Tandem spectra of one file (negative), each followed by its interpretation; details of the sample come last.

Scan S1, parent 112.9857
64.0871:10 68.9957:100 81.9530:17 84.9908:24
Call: Ion C2F3O2-, likely [M-H]- of C2HF3O2; structure open. (p = 0.99). Elutes at 9.8 min. CE 40.
Structure candidates for C2HF3O2 [M-H]-, most likely first: Trifluoroacetic acid, O=C(O)C(F)(F)F: 0.41 | 2,2-difluoro-2-hydroxyacetyl fluoride, O=C(F)C(O)(F)F: 0.23 | none of these: 0.36
Assigned peaks: 84.9908 CF3O- (loss of CO) | 68.9957 CF3- (loss of CO2)

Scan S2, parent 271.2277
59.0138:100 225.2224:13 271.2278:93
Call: The ion is C16H31O3-. (p = 1.00). Elutes at 9.5 min. CE 40.
Assigned peaks: 271.2278 precursor | 225.2224 C15H29O- (loss of CH2O2) | 59.0138 C2H3O2-

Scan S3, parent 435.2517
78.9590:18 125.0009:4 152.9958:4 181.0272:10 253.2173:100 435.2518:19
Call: Ion C21H40O7P-, likely [M-H]- of C21H41O7P; structure open. (p = 0.99). Elutes at 9.6 min. CE 40.
Structure candidates for C21H41O7P [M-H]-, most likely first: CCCCCCC=CCCCCCCCC(=O)OCC(O)COP(=O)(O)OCC (in silico): 0.13 | CCCCCCC=CCCCCCCCC(=O)OC(CO)COP(=O)(O)OCC (in silico): 0.04 | none of these: 0.83
Assigned peaks: 435.2518 precursor | 253.2173 C16H29O2- | 181.0272 C5H10O5P- | 78.9590 O3P-

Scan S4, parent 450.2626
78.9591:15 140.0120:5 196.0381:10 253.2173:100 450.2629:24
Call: LPE 16:1, C21H42NO7P, [M-H]-; lysophosphatidylethanolamine by its class-specific fragments. The chain is known only by its carbons and double bonds. Elutes at 9.6 min. CE 40.
Assigned peaks: 450.2629 precursor | 253.2173 C16H29O2- | 196.0381 C5H11NO5P- | 140.0120 C2H7NO4P- | 78.9591 O3P-

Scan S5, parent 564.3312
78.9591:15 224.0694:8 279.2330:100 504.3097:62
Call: Level 3: LPC 18:2 | C26H50NO7P | [M+HCOO]-. Elutes at 9.7 min. CE 40.
Assigned peaks: 504.3097 C25H47NO7P- (loss of C2H4O2) | 279.2330 C18H31O2- | 224.0694 C7H15NO5P- | 78.9591 O3P-

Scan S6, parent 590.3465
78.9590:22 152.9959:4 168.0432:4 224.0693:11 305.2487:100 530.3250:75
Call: Lipid: LPC 20:3 (C28H52NO7P, [M+HCOO]-). Elutes at 9.9 min. CE 40.
Assigned peaks: 530.3250 C27H49NO7P- (loss of C2H4O2) | 305.2487 C20H33O2- | 224.0693 C7H15NO5P- | 78.9590 O3P-

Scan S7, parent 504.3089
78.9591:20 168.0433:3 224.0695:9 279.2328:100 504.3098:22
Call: The ion is C25H47NO7P-. (p = 1.00). Elutes at 9.7 min. CE 40.
Assigned peaks: 504.3098 precursor | 279.2328 C18H31O2- | 224.0695 C7H15NO5P- | 78.9591 O3P-

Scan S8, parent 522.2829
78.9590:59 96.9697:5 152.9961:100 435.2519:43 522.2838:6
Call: The ion is C24H45NO9P-. (p = 1.00). Elutes at 9.8 min. CE 40.
Assigned peaks: 522.2838 precursor | 435.2519 C21H40O7P- (loss of C3H5NO2) | 152.9961 C3H6O5P- | 96.9697 H2O4P- | 78.9590 O3P-

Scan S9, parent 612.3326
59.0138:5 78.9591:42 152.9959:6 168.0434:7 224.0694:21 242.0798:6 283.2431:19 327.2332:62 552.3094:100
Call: LPC 22:6, C30H50NO7P, [M+HCOO]-; lysophosphatidylcholine by its class-specific fragments. Elutes at 9.7 min. CE 40.
Assigned peaks: 552.3094 C29H47NO7P- (loss of C2H4O2) | 327.2332 C22H31O2- | 283.2431 C21H31- | 242.0798 C7H17NO6P- | 224.0694 C7H15NO5P- | 168.0434 C4H11NO4P- | 152.9959 C3H6O5P- | 78.9591 O3P- | 59.0138 C2H3O2-

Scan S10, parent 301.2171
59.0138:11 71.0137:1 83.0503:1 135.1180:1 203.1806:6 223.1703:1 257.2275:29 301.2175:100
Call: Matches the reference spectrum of FA 20:5: C20H30O2, ion [M-H]-. Double-bond position and branching are not determined. Elutes at 9.7 min. CE 40.
Assigned peaks: 301.2175 precursor | 257.2275 C19H29- (loss of CO2) | 203.1806 C15H23- (loss of C5H6O2) | 135.1180 C10H15- | 83.0503 C5H7O- | 59.0138 C2H3O2-

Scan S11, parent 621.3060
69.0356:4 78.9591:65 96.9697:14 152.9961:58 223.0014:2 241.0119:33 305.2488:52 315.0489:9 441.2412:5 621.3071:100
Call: Lipid: LPI 20:3 (C29H51O12P, [M-H]-). The chain is known only by its carbons and double bonds. Elutes at 9.6 min. CE 40.
Assigned peaks: 621.3071 precursor | 441.2412 C23H38O6P- | 315.0489 C9H16O10P- | 305.2488 C20H33O2- | 241.0119 C6H10O8P- | 152.9961 C3H6O5P- | 96.9697 H2O4P- | 78.9591 O3P-

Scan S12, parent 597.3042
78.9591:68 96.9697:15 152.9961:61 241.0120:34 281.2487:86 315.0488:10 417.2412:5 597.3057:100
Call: lysophosphatidylinositol; LPI 18:1; C27H51O12P; [M-H]-. Elutes at 9.7 min. CE 40.
Assigned peaks: 597.3057 precursor | 417.2412 C21H38O6P- | 315.0488 C9H16O10P- | 281.2487 C18H33O2- | 241.0120 C6H10O8P- | 152.9961 C3H6O5P- | 96.9697 H2O4P- | 78.9591 O3P-

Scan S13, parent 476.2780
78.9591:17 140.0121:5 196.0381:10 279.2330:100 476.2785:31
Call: lysophosphatidylethanolamine; LPE 18:2; C23H44NO7P; [M-H]-. The chain is known only by its carbons and double bonds. Elutes at 9.7 min. CE 40.
Assigned peaks: 476.2785 precursor | 279.2330 C18H31O2- | 196.0381 C5H11NO5P- | 140.0121 C2H7NO4P- | 78.9591 O3P-

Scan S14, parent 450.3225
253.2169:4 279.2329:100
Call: The ion is C26H44NO5-. (p = 0.92). Elutes at 9.7 min. CE 40.
Assigned peaks: 279.2329 C18H31O2- | 253.2169 C16H29O2-

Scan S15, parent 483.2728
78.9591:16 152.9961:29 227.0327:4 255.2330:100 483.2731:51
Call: Level 3: LPG 16:0 | C22H45O9P | [M-H]-. Branching and the place of the chain on the backbone are not determined. Elutes at 9.7 min. CE 40.
Assigned peaks: 483.2731 precursor | 255.2330 C16H31O2- | 227.0327 C6H12O7P- | 152.9961 C3H6O5P- | 78.9591 O3P-

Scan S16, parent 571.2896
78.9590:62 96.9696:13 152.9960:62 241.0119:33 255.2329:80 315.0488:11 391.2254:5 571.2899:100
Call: LPI 16:0, C25H49O12P, [M-H]-; lysophosphatidylinositol by its class-specific fragments. The spectrum gives chain length, not branching or attachment site. Elutes at 9.7 min. CE 40.
Assigned peaks: 571.2899 precursor | 391.2254 C19H36O6P- | 315.0488 C9H16O10P- | 255.2329 C16H31O2- | 241.0119 C6H10O8P- | 152.9960 C3H6O5P- | 96.9696 H2O4P- | 78.9590 O3P-

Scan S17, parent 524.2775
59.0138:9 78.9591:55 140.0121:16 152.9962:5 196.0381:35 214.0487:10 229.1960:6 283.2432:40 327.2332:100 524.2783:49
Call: [M-H]- of LPE 22:6, C27H44NO7P (rule-based lipid annotation). Elutes at 9.7 min. CE 40.
Assigned peaks: 524.2783 precursor | 327.2332 C22H31O2- | 283.2432 C21H31- | 229.1960 C17H25- | 214.0487 C5H13NO6P- | 196.0381 C5H11NO5P- | 152.9962 C3H6O5P- | 140.0121 C2H7NO4P- | 78.9591 O3P- | 59.0138 C2H3O2-

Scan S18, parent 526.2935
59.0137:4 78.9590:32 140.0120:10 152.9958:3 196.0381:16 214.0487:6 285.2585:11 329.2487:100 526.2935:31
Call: [M-H]- of LPE 22:5, C27H46NO7P (rule-based lipid annotation). Elutes at 9.8 min. CE 40.
Assigned peaks: 526.2935 precursor | 329.2487 C22H33O2- | 285.2585 C21H33- | 214.0487 C5H13NO6P- | 196.0381 C5H11NO5P- | 140.0120 C2H7NO4P- | 78.9590 O3P-

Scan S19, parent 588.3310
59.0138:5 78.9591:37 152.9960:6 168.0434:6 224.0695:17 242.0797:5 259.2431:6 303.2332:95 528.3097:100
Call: Fragments are those of a lysophosphatidylcholine. Mass fits LPC 20:4, C28H50NO7P, as [M+HCOO]-. The chain is known only by its carbons and double bonds. Elutes at 9.7 min. CE 40.
Assigned peaks: 528.3097 C27H47NO7P- (loss of C2H4O2) | 303.2332 C20H31O2- | 259.2431 C19H31- | 242.0797 C7H17NO6P- | 224.0695 C7H15NO5P- | 168.0434 C4H11NO4P- | 152.9960 C3H6O5P- | 78.9591 O3P- | 59.0138 C2H3O2-

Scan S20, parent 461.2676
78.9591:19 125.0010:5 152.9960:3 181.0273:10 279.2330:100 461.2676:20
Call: Ion C23H42O7P-, likely [M-H]- of C23H43O7P; structure open. Likely class: Glycerophospholipids. (p = 0.99). Elutes at 9.7 min. CE 40.
Structure candidates for C23H43O7P [M-H]-, most likely first: CCCCCC=CCC=CCCCCCCCC(=O)OCC(O)COP(=O)(O)OCC: 0.50 | CCCCCC=CCC=CCCCCCCCC(=O)OC(CO)COP(=O)(O)OCC (in silico): 0.04 | none of these: 0.46
Assigned peaks: 461.2676 precursor | 279.2330 C18H31O2- | 181.0273 C5H10O5P- | 125.0010 C2H6O4P- | 78.9591 O3P-

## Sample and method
Organism: Mus musculus
Mass spectrometer: Thermo Q Exactive HF hybrid Orbitrap
Sample metadata: time: 2 days; treatment: cold exposure 4 C; method: negative mode, BEH C18; material: brown adipose tissue; genotype: wild type
Study: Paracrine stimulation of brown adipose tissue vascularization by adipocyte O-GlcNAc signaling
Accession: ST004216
